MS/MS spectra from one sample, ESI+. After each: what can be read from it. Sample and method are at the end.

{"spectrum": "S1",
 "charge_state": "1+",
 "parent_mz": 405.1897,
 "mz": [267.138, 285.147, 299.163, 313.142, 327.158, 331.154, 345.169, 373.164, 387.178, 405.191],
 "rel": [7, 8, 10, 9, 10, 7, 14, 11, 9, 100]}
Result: Composition C22H29O7+; not identified further. Confidence 0.99. Observed at 7.6 min.
Fragment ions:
  405.191 C22H29O7+ precursor
  387.178 C22H27O6+ loss of H2O
  373.164 C21H25O6+ loss of CH4O
  345.169 C20H25O5+ loss of C2H4O2
  331.154 C19H23O5+ loss of C3H6O2
  327.158 C20H23O4+ loss of C2H6O3
  313.142 C19H21O4+ loss of C3H8O3
  299.163 C19H23O3+ loss of C3H6O4
  285.147 C18H21O3+ loss of C4H8O4
  267.138 C18H19O2+ loss of C4H10O5

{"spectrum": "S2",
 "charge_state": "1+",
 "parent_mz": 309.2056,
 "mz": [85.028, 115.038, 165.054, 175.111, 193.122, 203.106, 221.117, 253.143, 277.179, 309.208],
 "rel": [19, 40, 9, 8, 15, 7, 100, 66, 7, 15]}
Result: Composition C18H29O4+; not identified further. Confidence 0.99. Observed at 9.4 min.
Fragment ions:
  309.208 C18H29O4+ precursor
  277.179 C17H25O3+ loss of CH4O
  253.143 C14H21O4+ loss of C4H8
  221.117 C13H17O3+ loss of C5H12O
  193.122 C12H17O2+ loss of C6H12O2
  175.111 C12H15O+ loss of C6H14O3
  165.054 C9H9O3+ loss of C9H20O
  115.038 C5H7O3+ loss of C13H22O
  85.028 C4H5O2+

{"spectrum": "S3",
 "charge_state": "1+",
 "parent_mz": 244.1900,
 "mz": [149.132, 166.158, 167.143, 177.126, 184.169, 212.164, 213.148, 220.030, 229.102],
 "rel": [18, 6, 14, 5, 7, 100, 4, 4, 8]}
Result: C13H26NO3+; most likely C13H25NO3 as [M+H]+. No structure assigned. Confidence 0.87. Observed at 7.3 min.
Fragment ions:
  212.164 C12H22NO2+ loss of CH4O
  184.169 C11H22NO+ loss of C2H4O2
  177.126 C12H17O+ loss of CH9NO2
  167.143 C11H19O+ loss of C2H7NO2
  166.158 C11H20N+ loss of C2H6O3
  149.132 C11H17+ loss of C2H9NO3

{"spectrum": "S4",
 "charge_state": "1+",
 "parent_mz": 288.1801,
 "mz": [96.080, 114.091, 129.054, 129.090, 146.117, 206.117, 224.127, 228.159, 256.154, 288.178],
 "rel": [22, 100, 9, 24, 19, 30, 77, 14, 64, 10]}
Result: C14H26NO5+; most likely C14H25NO5 as [M+H]+. No structure assigned. Likely class: Fatty Acyls. Confidence 1.00. Observed at 9.3 min.
Candidates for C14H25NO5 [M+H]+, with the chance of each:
  10% COC(=O)CCCCCNC(=O)CCCCCC(=O)O (in silico)
  5% COC(=O)CCCCCNC(=O)CCCCC(=O)OC (in silico)
  85% not listed
Fragment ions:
  288.178 C14H26NO5+ precursor
  256.154 C13H22NO4+ loss of CH4O
  228.159 C12H22NO3+ loss of C2H4O2
  224.127 C12H18NO3+ loss of C2H8O2
  206.117 C12H16NO2+ loss of C2H10O3
  146.117 C7H16NO2+ loss of C7H10O3
  129.090 C7H13O2+ loss of C7H13NO3
  129.054 C6H9O3+ loss of C8H17NO2
  114.091 C6H12NO+ loss of C8H14O4
  96.080 C6H10N+ loss of C8H16O5

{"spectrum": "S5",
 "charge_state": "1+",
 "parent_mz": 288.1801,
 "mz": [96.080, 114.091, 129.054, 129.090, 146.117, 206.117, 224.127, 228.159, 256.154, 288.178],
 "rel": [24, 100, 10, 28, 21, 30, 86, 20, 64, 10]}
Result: C14H26NO5+; most likely C14H25NO5 as [M+H]+. No structure assigned. Likely class: Fatty Acyls. Confidence 1.00. Observed at 9.3 min.
Candidates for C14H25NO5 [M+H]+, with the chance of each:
  10% COC(=O)CCCCCNC(=O)CCCCCC(=O)O (in silico)
  5% COC(=O)CCCCCNC(=O)CCCCC(=O)OC (in silico)
  85% not listed
Fragment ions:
  288.178 C14H26NO5+ precursor
  256.154 C13H22NO4+ loss of CH4O
  228.159 C12H22NO3+ loss of C2H4O2
  224.127 C12H18NO3+ loss of C2H8O2
  206.117 C12H16NO2+ loss of C2H10O3
  146.117 C7H16NO2+ loss of C7H10O3
  129.090 C7H13O2+ loss of C7H13NO3
  129.054 C6H9O3+ loss of C8H17NO2
  114.091 C6H12NO+ loss of C8H14O4
  96.080 C6H10N+ loss of C8H16O5

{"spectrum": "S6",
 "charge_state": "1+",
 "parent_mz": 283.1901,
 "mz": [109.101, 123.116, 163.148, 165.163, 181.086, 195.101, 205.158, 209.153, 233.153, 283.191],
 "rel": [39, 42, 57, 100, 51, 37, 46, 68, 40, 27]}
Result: C16H27O4+; most likely C16H26O4 as [M+H]+. No structure assigned. Confidence 0.85. Observed at 9.2 min.
Fragment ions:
  283.191 C16H27O4+ precursor
  233.153 C15H21O2+ loss of CH6O2
  209.153 C13H21O2+ loss of C3H6O2
  205.158 C14H21O+ loss of C2H6O3
  195.101 C11H15O3+ loss of C5H12O
  181.086 C10H13O3+ loss of C6H14O
  165.163 C12H21+ loss of C4H6O4
  163.148 C12H19+ loss of C4H8O4
  123.116 C9H15+ loss of C7H12O4
  109.101 C8H13+ loss of C8H14O4

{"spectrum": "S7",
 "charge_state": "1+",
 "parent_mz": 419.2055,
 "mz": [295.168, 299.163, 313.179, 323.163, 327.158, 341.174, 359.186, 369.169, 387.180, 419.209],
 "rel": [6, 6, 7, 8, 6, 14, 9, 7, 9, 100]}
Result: Composition C23H31O7+; not identified further. Confidence 0.93. Observed at 8.3 min.
Fragment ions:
  419.209 C23H31O7+ precursor
  387.180 C22H27O6+ loss of CH4O
  369.169 C22H25O5+ loss of CH6O2
  341.174 C21H25O4+ loss of C2H6O3
  327.158 C20H23O4+ loss of C3H8O3
  323.163 C21H23O3+ loss of C2H8O4
  313.179 C20H25O3+ loss of C3H6O4
  299.163 C19H23O3+ loss of C4H8O4
  295.168 C20H23O2+ loss of C3H8O5

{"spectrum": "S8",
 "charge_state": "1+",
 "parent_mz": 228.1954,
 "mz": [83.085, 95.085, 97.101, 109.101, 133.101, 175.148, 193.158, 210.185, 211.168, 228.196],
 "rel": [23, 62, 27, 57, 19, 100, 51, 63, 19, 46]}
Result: Composition C13H26NO2+; not identified further. Likely class: Fatty Acyls. Confidence 1.00. Observed at 8.3 min.
Fragment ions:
  228.196 C13H26NO2+ precursor
  211.168 C13H23O2+ loss of NH3
  210.185 C13H24NO+ loss of H2O
  193.158 C13H21O+ loss of H2O + NH3
  175.148 C13H19+ loss of 2 H2O + NH3
  133.101 C10H13+ loss of C3H13NO2
  109.101 C8H13+ loss of C5H13NO2
  97.101 C7H13+ loss of C6H13NO2
  95.085 C7H11+ loss of C6H15NO2
  83.085 C6H11+ loss of C7H15NO2

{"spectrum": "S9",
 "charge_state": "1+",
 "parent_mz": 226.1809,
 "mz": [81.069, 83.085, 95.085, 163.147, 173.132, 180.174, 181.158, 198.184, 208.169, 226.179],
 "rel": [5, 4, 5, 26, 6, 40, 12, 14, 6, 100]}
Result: Composition C13H24NO2+; not identified further. Confidence 1.00. Observed at 8.1 min.
Fragment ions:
  226.179 C13H24NO2+ precursor
  208.169 C13H22NO+ loss of H2O
  198.184 C12H24NO+ loss of CO
  181.158 C12H21O+ loss of CH3NO
  180.174 C12H22N+ loss of CH2O2
  173.132 C13H17+ loss of 2 H2O + NH3
  163.147 C12H19+ loss of CH5NO2
  95.085 C7H11+ loss of C6H13NO2
  83.085 C6H11+ loss of C7H13NO2
  81.069 C6H9+ loss of C7H15NO2

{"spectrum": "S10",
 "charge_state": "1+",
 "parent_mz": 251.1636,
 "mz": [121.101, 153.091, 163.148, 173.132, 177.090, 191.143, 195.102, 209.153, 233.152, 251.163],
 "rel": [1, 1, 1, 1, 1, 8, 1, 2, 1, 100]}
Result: C15H23O3+; most likely C15H22O3 as [M+H]+. No structure assigned. Confidence 0.89. Observed at 9.1 min.
Fragment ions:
  251.163 C15H23O3+ precursor
  233.152 C15H21O2+ loss of H2O
  209.153 C13H21O2+ loss of C2H2O
  195.102 C11H15O3+ loss of C4H8
  191.143 C13H19O+ loss of C2H4O2
  177.090 C11H13O2+ loss of C4H10O
  173.132 C13H17+ loss of C2H6O3
  163.148 C12H19+ loss of C3H4O3
  153.091 C9H13O2+ loss of C6H10O
  121.101 C9H13+ loss of C6H10O3

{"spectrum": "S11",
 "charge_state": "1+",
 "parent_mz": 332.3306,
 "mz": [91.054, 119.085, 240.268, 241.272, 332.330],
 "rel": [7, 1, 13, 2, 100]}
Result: [M]+ of C23H42N: Benzyl-dimethyl-tetradecylammonium, CCCCCCCCCCCCCC[N+](C)(C)Cc1ccccc1, or an isomer much like it. Confidence 0.97. Observed at 9.3 min.
Candidates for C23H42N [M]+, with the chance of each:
  97% Benzyl-dimethyl-tetradecylammonium, CCCCCCCCCCCCCC[N+](C)(C)Cc1ccccc1
  3% not listed
Fragment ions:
  332.330 C23H42N+ precursor
  240.268 C16H34N+ loss of C7H8
  119.085 C9H11+
  91.054 C7H7+

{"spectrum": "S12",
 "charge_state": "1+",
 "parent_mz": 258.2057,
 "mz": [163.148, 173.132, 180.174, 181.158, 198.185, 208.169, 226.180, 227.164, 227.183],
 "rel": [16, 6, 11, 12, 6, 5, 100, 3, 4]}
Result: C14H28NO3+; most likely C14H27NO3 as [M+H]+. No structure assigned. Confidence 0.97. Observed at 8.1 min.
Candidates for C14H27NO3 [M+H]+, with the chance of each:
  9% COC(=O)CCCCCCCCCCCC(N)=O (in silico)
  3% 14-amino-14-oxotetradecanoic acid, NC(=O)CCCCCCCCCCCCC(=O)O (in silico)
  88% not listed
Fragment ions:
  226.180 C13H24NO2+ loss of CH4O
  208.169 C13H22NO+ loss of CH6O2
  198.185 C12H24NO+ loss of C2H4O2
  181.158 C12H21O+ loss of C2H7NO2
  180.174 C12H22N+ loss of C2H6O3
  173.132 C13H17+ loss of CH11NO3
  163.148 C12H19+ loss of C2H9NO3

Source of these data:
Source given for the study: environmental samples
Instrument: Q Exactive
Material: deep seawater dissolved organic matter
Setting: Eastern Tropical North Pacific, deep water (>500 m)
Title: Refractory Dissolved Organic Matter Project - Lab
